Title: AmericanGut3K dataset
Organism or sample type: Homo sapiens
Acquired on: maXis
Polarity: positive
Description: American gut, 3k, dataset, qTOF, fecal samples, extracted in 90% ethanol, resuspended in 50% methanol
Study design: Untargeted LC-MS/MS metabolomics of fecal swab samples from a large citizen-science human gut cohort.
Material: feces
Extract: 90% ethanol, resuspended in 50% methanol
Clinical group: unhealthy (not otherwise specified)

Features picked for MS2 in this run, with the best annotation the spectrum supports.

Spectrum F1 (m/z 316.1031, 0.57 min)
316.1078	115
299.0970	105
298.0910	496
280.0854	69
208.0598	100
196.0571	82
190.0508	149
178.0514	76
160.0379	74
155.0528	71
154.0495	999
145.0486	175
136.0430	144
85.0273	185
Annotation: Ion C13H18NO8+, likely [M+H]+ of C13H17NO8; structure open. Confidence 0.95.
Candidates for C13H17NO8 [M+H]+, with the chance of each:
  O=C(O)c1cc(NC2OC(CO)C(O)C(O)C2O)ccc1O: 11%
  O=C(O)c1ccc(O)c(NC2OC(CO)C(O)C(O)C2O)c1 (in silico): 6%
  O=C(O)c1ccc(NC2OC(CO)C(O)C(O)C2O)cc1O: 3%
  O=C(O)c1cccc(NOC2OC(CO)C(O)C(O)C2O)c1: 3%
  not listed: 77%

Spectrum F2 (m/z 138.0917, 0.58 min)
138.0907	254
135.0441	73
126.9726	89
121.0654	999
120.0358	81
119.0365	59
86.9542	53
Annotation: The ion is C8H12NO+. Confidence 0.97.

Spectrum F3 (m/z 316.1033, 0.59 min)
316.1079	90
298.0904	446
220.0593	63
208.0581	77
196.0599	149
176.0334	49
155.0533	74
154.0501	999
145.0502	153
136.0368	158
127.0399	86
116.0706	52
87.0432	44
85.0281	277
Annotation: Ion C13H18NO8+, likely [M+H]+ of C13H17NO8; structure open. Confidence 0.94.
Candidates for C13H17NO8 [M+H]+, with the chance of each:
  O=C(O)c1cc(NC2OC(CO)C(O)C(O)C2O)ccc1O: 11%
  O=C(O)c1ccc(O)c(NC2OC(CO)C(O)C(O)C2O)c1 (in silico): 6%
  O=C(O)c1ccc(NC2OC(CO)C(O)C(O)C2O)cc1O: 3%
  O=C(O)c1cccc(NOC2OC(CO)C(O)C(O)C2O)c1: 3%
  not listed: 77%

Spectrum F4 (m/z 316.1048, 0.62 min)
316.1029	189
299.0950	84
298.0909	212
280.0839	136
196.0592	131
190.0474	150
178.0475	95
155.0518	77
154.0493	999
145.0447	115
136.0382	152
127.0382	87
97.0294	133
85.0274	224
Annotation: Ion C13H18NO8+, likely [M+H]+ of C13H17NO8; structure open. Confidence 0.93.
Candidates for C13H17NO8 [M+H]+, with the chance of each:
  O=C(O)c1cc(NC2OC(CO)C(O)C(O)C2O)ccc1O: 11%
  O=C(O)c1ccc(O)c(NC2OC(CO)C(O)C(O)C2O)c1 (in silico): 6%
  O=C(O)c1ccc(NC2OC(CO)C(O)C(O)C2O)cc1O: 3%
  O=C(O)c1cccc(NOC2OC(CO)C(O)C(O)C2O)c1: 3%
  not listed: 77%

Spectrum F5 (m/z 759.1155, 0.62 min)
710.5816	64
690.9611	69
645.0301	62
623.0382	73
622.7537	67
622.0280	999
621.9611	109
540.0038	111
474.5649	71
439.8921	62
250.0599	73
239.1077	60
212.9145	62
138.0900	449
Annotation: Not annotated.

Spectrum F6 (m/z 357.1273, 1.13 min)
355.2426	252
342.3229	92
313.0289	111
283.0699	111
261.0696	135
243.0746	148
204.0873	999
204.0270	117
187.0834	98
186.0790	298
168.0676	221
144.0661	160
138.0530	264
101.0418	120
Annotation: Unassigned.

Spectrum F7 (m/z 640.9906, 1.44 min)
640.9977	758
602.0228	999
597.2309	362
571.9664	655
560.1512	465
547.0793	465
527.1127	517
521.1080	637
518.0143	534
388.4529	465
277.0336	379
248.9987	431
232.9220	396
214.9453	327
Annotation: Not annotated.

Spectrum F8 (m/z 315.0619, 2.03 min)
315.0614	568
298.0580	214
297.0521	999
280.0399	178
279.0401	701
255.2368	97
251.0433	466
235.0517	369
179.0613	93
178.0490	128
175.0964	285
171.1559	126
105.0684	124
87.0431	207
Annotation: Ion C15H11N2O6+, likely [M+H]+ of C15H10N2O6; structure open. Confidence 0.91.

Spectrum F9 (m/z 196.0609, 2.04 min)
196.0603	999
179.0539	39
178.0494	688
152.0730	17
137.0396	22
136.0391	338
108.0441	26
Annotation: The ion is C9H10NO4+. Confidence 1.00.

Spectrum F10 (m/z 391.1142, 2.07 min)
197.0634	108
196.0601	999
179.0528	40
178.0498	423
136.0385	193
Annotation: The ion is C18H19N2O8+. Confidence 1.00.

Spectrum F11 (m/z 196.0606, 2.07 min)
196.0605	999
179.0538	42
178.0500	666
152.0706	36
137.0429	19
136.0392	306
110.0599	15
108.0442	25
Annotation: The ion is C9H10NO4+. Confidence 1.00.

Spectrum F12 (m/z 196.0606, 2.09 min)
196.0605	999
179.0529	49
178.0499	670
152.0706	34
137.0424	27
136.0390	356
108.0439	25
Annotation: The ion is C9H10NO4+. Confidence 1.00.

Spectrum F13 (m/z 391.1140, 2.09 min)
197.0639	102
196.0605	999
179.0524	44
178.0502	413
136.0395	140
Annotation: The ion is C18H19N2O8+. Likely class: Benzene and substituted derivatives. Confidence 1.00.

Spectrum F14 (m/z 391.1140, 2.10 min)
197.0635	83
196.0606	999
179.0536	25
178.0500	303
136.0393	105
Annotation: The ion is C18H19N2O8+. Confidence 1.00.

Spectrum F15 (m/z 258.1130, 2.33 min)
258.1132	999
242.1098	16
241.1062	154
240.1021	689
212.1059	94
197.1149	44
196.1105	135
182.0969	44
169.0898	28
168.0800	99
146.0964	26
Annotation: Ion C15H16NO3+, likely [M+H]+ of C15H15NO3; structure open. Confidence 0.94.

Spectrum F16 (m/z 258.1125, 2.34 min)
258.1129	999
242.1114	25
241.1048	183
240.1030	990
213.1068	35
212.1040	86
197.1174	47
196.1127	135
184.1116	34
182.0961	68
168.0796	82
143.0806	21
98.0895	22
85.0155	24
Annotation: Ion C15H16NO3+, likely [M+H]+ of C15H15NO3; structure open. Confidence 0.93.

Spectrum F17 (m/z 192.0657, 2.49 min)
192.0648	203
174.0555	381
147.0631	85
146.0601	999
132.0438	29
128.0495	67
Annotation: The ion is C10H10NO3+. Confidence 1.00.

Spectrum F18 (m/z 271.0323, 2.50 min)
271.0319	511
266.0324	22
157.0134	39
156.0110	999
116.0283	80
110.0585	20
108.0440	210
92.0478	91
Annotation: C9H10N4O2S2, seen as [M+H]+. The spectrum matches sulfamethizole, Cc1nnc(NS(=O)(=O)c2ccc(N)cc2)s1 (MSI level 2).

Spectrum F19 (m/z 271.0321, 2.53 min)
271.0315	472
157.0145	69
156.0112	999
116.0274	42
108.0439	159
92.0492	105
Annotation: [M+H]+ of sulfamethizole (C9H10N4O2S2); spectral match. Cc1nnc(NS(=O)(=O)c2ccc(N)cc2)s1

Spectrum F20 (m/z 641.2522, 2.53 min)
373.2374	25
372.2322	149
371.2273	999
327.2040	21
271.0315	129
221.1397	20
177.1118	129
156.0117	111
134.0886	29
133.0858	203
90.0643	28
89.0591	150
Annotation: Unknown.

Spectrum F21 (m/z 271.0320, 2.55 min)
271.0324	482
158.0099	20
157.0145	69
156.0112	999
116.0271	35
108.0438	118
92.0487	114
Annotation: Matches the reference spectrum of sulfamethizole. Formula C9H10N4O2S2, ion [M+H]+, structure Cc1nnc(NS(=O)(=O)c2ccc(N)cc2)s1.

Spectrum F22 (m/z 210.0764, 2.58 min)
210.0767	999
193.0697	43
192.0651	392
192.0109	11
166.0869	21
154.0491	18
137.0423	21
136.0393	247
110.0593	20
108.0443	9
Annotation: The ion is C10H12NO4+. Confidence 1.00.

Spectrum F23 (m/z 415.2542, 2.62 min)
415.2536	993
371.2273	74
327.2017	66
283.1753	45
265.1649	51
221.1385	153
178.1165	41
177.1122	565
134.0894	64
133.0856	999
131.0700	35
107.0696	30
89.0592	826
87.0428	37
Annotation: C18H38O10, seen as [M+H]+. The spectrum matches Nonaethylene glycol, OCCOCCOCCOCCOCCOCCOCCOCCOCCO (MSI level 2).

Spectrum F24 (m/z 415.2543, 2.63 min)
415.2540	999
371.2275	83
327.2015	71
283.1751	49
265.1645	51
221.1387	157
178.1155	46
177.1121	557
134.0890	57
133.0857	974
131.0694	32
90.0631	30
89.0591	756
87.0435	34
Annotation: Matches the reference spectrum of Nonaethylene glycol. Formula C18H38O10, ion [M+H]+, structure OCCOCCOCCOCCOCCOCCOCCOCCOCCO.

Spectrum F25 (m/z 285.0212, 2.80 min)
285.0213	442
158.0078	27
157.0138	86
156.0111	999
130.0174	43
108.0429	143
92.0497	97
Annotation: C10H9ClN4O2S, seen as [M+H]+; assigned to Sulfachloropyridazine, Nc1ccc(S(=O)(=O)Nc2ccc(Cl)nn2)cc1. Confidence 0.91.
Candidates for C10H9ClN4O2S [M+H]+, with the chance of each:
  Sulfachloropyridazine, Nc1ccc(S(=O)(=O)Nc2ccc(Cl)nn2)cc1: 91%
  Sulfaclozine, Nc1ccc(S(=O)(=O)Nc2cncc(Cl)n2)cc1: 4%
  not listed: 5%

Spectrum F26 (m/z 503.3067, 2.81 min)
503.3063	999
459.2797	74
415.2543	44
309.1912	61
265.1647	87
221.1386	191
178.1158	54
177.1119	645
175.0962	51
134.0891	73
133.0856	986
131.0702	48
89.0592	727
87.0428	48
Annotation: undecaethylene glycol, C22H46O12, [M+H]+, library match (level 2). SMILES OCCOCCOCCOCCOCCOCCOCCOCCOCCOCCOCCO

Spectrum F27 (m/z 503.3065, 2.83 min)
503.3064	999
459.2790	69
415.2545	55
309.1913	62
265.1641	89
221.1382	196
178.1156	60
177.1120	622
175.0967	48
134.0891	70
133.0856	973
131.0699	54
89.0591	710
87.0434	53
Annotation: [M+H]+ of undecaethylene glycol (C22H46O12); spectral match. OCCOCCOCCOCCOCCOCCOCCOCCOCCOCCOCCO

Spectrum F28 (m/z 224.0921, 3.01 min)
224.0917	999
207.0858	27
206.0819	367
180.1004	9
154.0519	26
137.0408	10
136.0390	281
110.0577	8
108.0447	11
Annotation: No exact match. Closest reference: N-Acetyl Mesalazine, CC(=O)Nc1ccc(O)c(C(=O)O)c1 ([M+H]+ 196.0604), shifted by +28.0313 (+C2H4). So [M+H]+ of C11H13NO4.

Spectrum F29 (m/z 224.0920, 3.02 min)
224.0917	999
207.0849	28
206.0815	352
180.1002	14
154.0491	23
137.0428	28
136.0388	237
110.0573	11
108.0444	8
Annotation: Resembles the [M+H]+ spectrum of N-Acetyl Mesalazine (CC(=O)Nc1ccc(O)c(C(=O)O)c1, m/z 196.0604); the precursor differs by +C2H4. Formula C11H13NO4, [M+H]+.

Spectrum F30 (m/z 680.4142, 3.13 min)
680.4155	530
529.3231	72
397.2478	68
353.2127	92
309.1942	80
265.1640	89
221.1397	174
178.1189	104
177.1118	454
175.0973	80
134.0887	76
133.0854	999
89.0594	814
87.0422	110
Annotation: No confident match or formula.

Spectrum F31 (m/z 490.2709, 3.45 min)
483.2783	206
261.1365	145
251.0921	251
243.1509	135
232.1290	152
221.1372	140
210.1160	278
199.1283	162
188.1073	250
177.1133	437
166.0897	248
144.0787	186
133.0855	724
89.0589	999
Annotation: Unassigned.

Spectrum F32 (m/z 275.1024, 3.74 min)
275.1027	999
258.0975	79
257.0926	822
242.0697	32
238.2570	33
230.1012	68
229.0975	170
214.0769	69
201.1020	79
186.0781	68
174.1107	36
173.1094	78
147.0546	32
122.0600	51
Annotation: Ion C14H15N2O4+, likely [M+H]+ of C14H14N2O4; structure open. Confidence 0.91.
Candidates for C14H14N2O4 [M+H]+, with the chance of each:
  CC(=O)c1[nH]c2c(c1CO)C(=O)C(N1CC1)=C(C)C2=O: 6%
  Cn1c(C=CCO)c(O)c2c1C(=O)C=C(N1CC1)C2=O: 6%
  not listed: 88%

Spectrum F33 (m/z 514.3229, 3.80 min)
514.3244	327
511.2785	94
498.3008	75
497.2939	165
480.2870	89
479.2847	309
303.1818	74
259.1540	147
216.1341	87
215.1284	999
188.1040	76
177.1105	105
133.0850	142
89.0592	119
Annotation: Ion C23H48NO11+, likely [M+NH4]+ of C23H44O11; structure open. Confidence 0.94.
Candidates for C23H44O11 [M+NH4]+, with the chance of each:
  O=C(O)CCCCCCCC(=O)OCCOCCOCCOCCOCCOCCOCCO (in silico): 20%
  not listed: 80%
